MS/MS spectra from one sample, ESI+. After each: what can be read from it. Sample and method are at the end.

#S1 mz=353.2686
(67.0551 28) [C5H7+]
(69.0707 33) [C5H9+]
(71.0863 27)
(81.0705 50) [C6H9+]
(93.0702 25) [C7H9+]
(95.0860 33) [C7H11+]
(165.1274 56) [C11H17O+]
(191.0338 28)
(317.2472 75) [C21H33O2+]
(335.2578 100) [C21H35O3+]
Result: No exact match. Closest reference: FA 18:2;O3 ([M+H-H2O]+ 311.2217), shifted by +42.0470 (+C3H6). Ion formula C21H37O4+. The link is tentative. Collision energy 27.5.

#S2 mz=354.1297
(160.0505 100) [C8H6N3O+]
(192.0766 88) [C9H10N3O2+]
Result: C15H20N3O7+; most likely C15H19N3O7 as [M+H]+. No structure assigned. (p = 0.98). Collision energy 27.5.
Ranked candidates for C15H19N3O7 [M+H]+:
  21% COC(=O)Nc1nc2ccccc2n1C1OC(CO)C(O)C(O)C1O (in silico)
  79% other

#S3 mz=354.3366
(67.0550 13) [C5H7+]
(69.0707 5) [C5H9+]
(70.0659 14) [C4H8N+]
(81.0705 7) [C6H9+]
(88.0763 18) [C4H10NO+]
(106.0866 9) [C4H12NO2+]
(163.0390 5)
(191.0337 16)
(295.0959 7)
(354.3364 100) [C22H44NO2+ (precursor)]
Result: Composition C22H44NO2+; not identified further. (p = 0.99). Collision energy 27.5.
Ranked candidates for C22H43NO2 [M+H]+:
  32% CCCCCC=CCC=CCCCCCCCCN(CCO)CCO
  68% other

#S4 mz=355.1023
(89.0392 8) [C7H5+]
(117.0338 11) [C8H5O+]
(135.0441 20) [C8H7O2+]
(145.0284 14) [C9H5O2+]
(148.1120 11)
(149.1153 5)
(163.0390 100) [C9H7O3+]
(181.0495 8) [C9H9O4+]
(192.1382 34)
(193.1418 24)
Result: Composition C16H19O9+; not identified further. Likely class: Cinnamic acids and derivatives. (p = 1.00). Collision energy 27.5.
Ranked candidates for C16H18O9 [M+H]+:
  25% Chlorogenic Acid, O=C(C=Cc1ccc(O)c(O)c1)OC1CC(O)(C(=O)O)CC(O)C1O
  7% O=COC1(O)CC(O)C(O)C(OC(=O)C=Cc2ccc(O)c(O)c2)C1
  6% O=C(C=Cc1ccc(O)c(O)c1)OC1CC(O)CC(O)(C(=O)O)C1O
  5% Cryptochlorogenic acid, O=C(C=Cc1ccc(O)c(O)c1)OC1C(O)CC(O)(C(=O)O)CC1O
  57% other

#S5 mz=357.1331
(103.0546 6) [C8H7+]
(122.0362 6)
(131.0491 7) [C9H7O+]
(137.0596 100) [C8H9O2+]
(143.0490 4) [C10H7O+]
(151.0389 14) [C8H7O3+]
(163.0752 9) [C10H11O2+]
(207.0650 27) [C11H11O4+]
(327.1225 9) [C19H19O5+]
(357.1330 14) [C20H21O6+ (precursor)]
Result: Composition C20H21O6+; not identified further. (p = 1.00). Collision energy 27.5.

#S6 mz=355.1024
(89.0392 8) [C7H5+]
(117.0337 11) [C8H5O+]
(135.0441 20) [C8H7O2+]
(145.0285 13) [C9H5O2+]
(163.0390 100) [C9H7O3+]
(181.0492 5)
(192.1382 8)
(193.1418 6)
Result: Putatively Chlorogenic Acid (C16H18O9, [M+H]+): O=C(C=Cc1ccc(O)c(O)c1)OC1CC(O)(C(=O)O)CC(O)C1O The spectrum does not separate it from Cryptochlorogenic acid (O=C(C=Cc1ccc(O)c(O)c1)OC1C(O)CC(O)(C(=O)O)CC1O). Belongs to Organic oxygen compounds / Organooxygen compounds. Collision energy 27.5.

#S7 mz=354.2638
(119.0859 56) [C9H11+]
(121.1012 36) [C9H13+]
(133.1014 42) [C10H13+]
(145.1014 53) [C11H13+]
(191.0342 52)
(215.1785 76)
(257.1898 90) [C18H25O+]
(293.2121 100) [C18H29O3+]
(295.0968 38)
(319.2268 69) [C20H31O3+]
Result: C20H36NO4+; most likely C20H32O4 as [M+NH4]+. No structure assigned. (p = 0.93). Collision energy 27.5.

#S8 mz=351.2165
(55.0551 8) [C4H7+]
(83.0498 100) [C5H7O+]
(97.0653 10) [C6H9O+]
(149.0961 7) [C10H13O+]
(161.0961 15) [C11H13O+]
(227.1432 8)
(229.1582 8) [C16H21O+]
(231.1380 16) [C15H19O2+]
(245.1535 36) [C16H21O2+]
(351.2164 14) [C20H31O5+ (precursor)]
Result: Composition C20H31O5+; not identified further. (p = 1.00). Collision energy 27.5.

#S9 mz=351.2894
(55.0551 41) [C4H7+]
(57.0344 25) [C3H5O+]
(67.0550 60) [C5H7+]
(69.0707 56) [C5H9+]
(79.0549 20) [C6H7+]
(81.0705 92) [C6H9+]
(83.0862 28) [C6H11+]
(95.0860 74) [C7H11+]
(109.1015 31) [C8H13+]
(351.2892 100) [C22H39O3+ (precursor)]
Result: Composition C22H39O3+; not identified further. (p = 1.00). Collision energy 27.5.

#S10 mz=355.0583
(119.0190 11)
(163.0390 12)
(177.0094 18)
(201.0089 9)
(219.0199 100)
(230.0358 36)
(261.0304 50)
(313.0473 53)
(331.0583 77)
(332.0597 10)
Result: Unassigned. Collision energy 27.5.

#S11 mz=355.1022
(89.0391 8) [C7H5+]
(117.0338 9) [C8H5O+]
(135.0442 16) [C8H7O2+]
(145.0285 14) [C9H5O2+]
(163.0390 100) [C9H7O3+]
Result: Neutral formula C16H18O9 ([M+H]+); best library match Chlorogenic Acid, SMILES O=C(C=Cc1ccc(O)c(O)c1)OC1CC(O)(C(=O)O)CC(O)C1O. Ambiguous: Cryptochlorogenic acid (O=C(C=Cc1ccc(O)c(O)c1)OC1C(O)CC(O)(C(=O)O)CC1O) fits too. Belongs to Organic oxygen compounds > Organooxygen compounds. Collision energy 27.5.

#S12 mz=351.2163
(55.0186 7) [C3H3O+]
(79.0548 8) [C6H7+]
(81.0705 29) [C6H9+]
(109.0651 13) [C7H9O+]
(111.0443 14) [C6H7O2+]
(137.0596 100) [C8H9O2+]
(231.1743 10) [C16H23O+]
(249.1846 10) [C16H25O2+]
(277.1796 41) [C17H25O3+]
(351.2158 8) [C20H31O5+ (precursor)]
Result: Composition C20H31O5+; not identified further. (p = 0.99). Collision energy 27.5.

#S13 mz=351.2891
(55.0551 46) [C4H7+]
(57.0343 24) [C3H5O+]
(67.0550 66) [C5H7+]
(69.0706 58) [C5H9+]
(79.0549 22) [C6H7+]
(81.0705 100) [C6H9+]
(83.0861 28) [C6H11+]
(95.0860 78) [C7H11+]
(109.1015 32) [C8H13+]
(351.2890 95) [C22H39O3+ (precursor)]
Result: Composition C22H39O3+; not identified further. (p = 0.99). Collision energy 27.5.

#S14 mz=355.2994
(81.0706 100) [C6H9+]
(93.0704 69) [C7H9+]
(95.0861 75) [C7H11+]
(105.0704 42) [C8H9+]
(107.0859 60) [C8H11+]
(109.1014 43) [C8H13+]
(119.0861 41) [C9H11+]
(121.1012 39) [C9H13+]
(149.1325 54) [C11H17+]
(355.3000 59) [C25H39O+ (precursor)]
Result: Composition C25H39O+; not identified further. (p = 0.99). Collision energy 27.5.

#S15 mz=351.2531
(67.0550 90) [C5H7+]
(71.0863 54) [C5H11+]
(79.0549 67) [C6H7+]
(81.0705 88) [C6H9+]
(91.0548 48) [C7H7+]
(93.0704 74) [C7H9+]
(95.0860 49) [C7H11+]
(135.1169 47) [C10H15+]
(179.1429 100) [C12H19O+]
(351.2525 49) [C21H35O4+ (precursor)]
Result: Composition C21H35O4+; not identified further. (p = 1.00). Collision energy 27.5.

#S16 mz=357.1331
(137.0596 100) [C8H9O2+]
(165.0547 30) [C9H9O3+]
(219.0802 33) [C16H11O+]
(247.0751 39) [C17H11O2+]
(261.0908 30) [C18H13O2+]
(289.0857 44) [C19H13O3+]
(307.0959 89) [C19H15O4+]
(321.1118 41) [C20H17O4+]
(327.1219 28)
(339.1225 28) [C20H19O5+]
Result: C20H21O6+; most likely C20H20O6 as [M+H]+. No structure assigned. (p = 0.81). Collision energy 27.5.
Ranked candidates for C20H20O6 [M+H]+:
  43% Balanophonin, COc1cc(C2Oc3c(OC)cc(C=CC=O)cc3C2CO)ccc1O
  4% COc1cc2c(cc1O)-c1c(OC)cc(C=CC=O)cc1C(CO)C2O
  53% other

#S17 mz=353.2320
(55.0551 10) [C4H7+]
(81.0705 10) [C6H9+]
(83.0497 100) [C5H7O+]
(97.0651 15) [C6H9O+]
(121.1012 14) [C9H13+]
(161.0960 20) [C11H13O+]
(231.1381 10)
(247.1690 26) [C16H23O2+]
(317.2112 10) [C20H29O3+]
(353.2316 38) [C20H33O5+ (precursor)]
Result: Composition C20H33O5+; not identified further. (p = 0.99). Collision energy 27.5.

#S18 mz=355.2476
(81.0705 71) [C6H9+]
(119.0858 42) [C9H11+]
(121.1012 30) [C9H13+]
(139.1117 39) [C9H15O+]
(157.1222 50) [C9H17O2+]
(159.1164 46) [C12H15+]
(173.1328 25) [C13H17+]
(215.1426 45)
(301.2162 59) [C20H29O2+]
(319.2265 100) [C20H31O3+]
Result: C20H35O5+; most likely C20H34O5 as [M+H]+. No structure assigned. (p = 0.84). Collision energy 27.5.
Ranked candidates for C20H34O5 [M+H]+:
  15% CC1CCC2(CO)C(C(=O)O)=CCCC2C1(C)CCC(CO)CCO
  85% other

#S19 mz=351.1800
(55.0187 7) [C3H3O+]
(81.0707 5) [C6H9+]
(91.0548 16) [C7H7+]
(97.0290 5) [C5H5O2+]
(97.0652 9) [C6H9O+]
(127.0756 7) [C7H11O2+]
(147.0805 100) [C10H11O+]
(151.0757 5) [C9H11O2+]
(169.0860 6) [C9H13O3+]
Result: Composition C19H27O6+; not identified further. (p = 0.99). Collision energy 27.5.

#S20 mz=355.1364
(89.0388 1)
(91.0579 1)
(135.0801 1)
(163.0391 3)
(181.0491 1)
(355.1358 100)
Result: Not annotated. Collision energy 27.5.

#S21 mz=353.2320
(57.0344 35)
(79.0549 29) [C6H7+]
(81.0705 100) [C6H9+]
(107.0859 19) [C8H11+]
(133.1011 21) [C10H13+]
(161.0961 22) [C11H13O+]
(179.1064 20) [C11H15O2+]
(305.2114 22)
(317.2106 61) [C20H29O3+]
(335.2216 89) [C20H31O4+]
Result: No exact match. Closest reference: FA 18:2;O3 ([M+H-H2O]+ 311.2217), shifted by +42.0106 (+C2H2O). Ion formula C20H33O5+. The scaffold is a hypothesis. Collision energy 27.5.

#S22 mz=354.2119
(55.0550 16) [C4H7+]
(69.0707 40) [C5H9+]
(81.0704 26) [C6H9+]
(85.0290 43) [C4H5O2+]
(105.0185 17) [C3H5O4+]
(121.1015 28) [C9H13+]
(127.0389 15) [C6H7O3+]
(139.1116 71) [C9H15O+]
(157.1223 100) [C9H17O2+]
(175.1326 19) [C9H19O3+]
Result: C15H32NO8+; most likely C15H28O8 as [M+NH4]+. No structure assigned. (p = 0.95). Collision energy 27.5.

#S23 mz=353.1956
(69.0342 18) [C4H5O+]
(69.0706 16) [C5H9+]
(85.0290 16) [C4H5O2+]
(107.0859 12) [C8H11+]
(131.0854 8) [C10H11+]
(135.0804 18) [C9H11O+]
(173.1324 20) [C13H17+]
(191.1428 100) [C13H19O+]
(207.0647 8) [C11H11O4+]
(353.1963 10) [C19H29O6+ (precursor)]
Result: Composition C19H29O6+; not identified further. (p = 0.99). Collision energy 27.5.

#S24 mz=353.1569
(83.0496 3) [C5H7O+]
(121.1014 2) [C9H13+]
(157.0107 57) [C4H6NaO5+]
(219.1356 4) [C12H20NaO2+]
(237.1461 24) [C12H22NaO3+]
(335.1467 14) [C16H24NaO6+]
(353.1567 100) [C16H26NaO7+ (precursor)]
Result: C16H26NaO7+; most likely C16H26O7 as [M+Na]+. No structure assigned. (p = 0.99). Collision energy 27.5.

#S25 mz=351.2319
(81.0706 31) [C6H9+]
(93.0704 36) [C7H9+]
(95.0861 37) [C7H11+]
(105.0702 54) [C8H9+]
(107.0859 39) [C8H11+]
(119.0860 52) [C9H11+]
(121.1015 63) [C9H13+]
(145.1012 43) [C11H13+]
(157.1011 38) [C12H13+]
(351.2323 100) [C24H31O2+ (precursor)]
Result: Composition C24H31O2+; not identified further. (p = 1.00). Collision energy 27.5.

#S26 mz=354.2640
(81.0705 38) [C6H9+]
(119.0857 46) [C9H11+]
(133.1009 26) [C10H13+]
(173.1329 33) [C13H17+]
(191.0336 74)
(229.1951 43) [C17H25+]
(255.2114 41) [C19H27+]
(273.2212 100) [C19H29O+]
(295.0960 34)
(301.2164 42) [C20H29O2+]
Result: C20H36NO4+; most likely C20H32O4 as [M+NH4]+. No structure assigned. (p = 0.98). Collision energy 27.5.

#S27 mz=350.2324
(93.0703 42) [C7H9+]
(105.0699 32) [C8H9+]
(107.0859 51) [C8H11+]
(119.0858 32) [C9H11+]
(121.1015 33) [C9H13+]
(145.1012 36) [C11H13+]
(159.1170 35) [C12H15+]
(287.2001 52) [C19H27O2+]
(297.1847 100) [C20H25O2+]
(315.1950 66) [C20H27O3+]
Result: Composition C20H32NO4+; not identified further. (p = 1.00). Collision energy 27.5.

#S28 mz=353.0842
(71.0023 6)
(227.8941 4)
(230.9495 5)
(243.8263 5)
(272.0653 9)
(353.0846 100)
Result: No confident match or formula. Collision energy 27.5.

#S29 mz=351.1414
(185.0420 92) [C6H10NaO5+]
(189.0886 14) [C10H14NaO2+]
(351.1412 100) [C16H24NaO7+ (precursor)]
Result: C16H24NaO7+; most likely C16H24O7 as [M+Na]+. No structure assigned. (p = 0.95). Collision energy 27.5.

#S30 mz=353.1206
(173.0578 4) [C9H10NaO2+]
(185.0420 8) [C6H10NaO5+]
(191.1429 9) [C13H19O+]
(203.0526 30) [C6H12NaO6+]
(231.0475 16) [C7H12NaO7+]
(353.1205 100) [C15H22NaO8+ (precursor)]
Result: C15H22NaO8+; most likely C15H22O8 as [M+Na]+. No structure assigned. (p = 0.97). Collision energy 27.5.

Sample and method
Organism listed for the study: Leonurus japonicus
Acquired on: Q Exactive
Data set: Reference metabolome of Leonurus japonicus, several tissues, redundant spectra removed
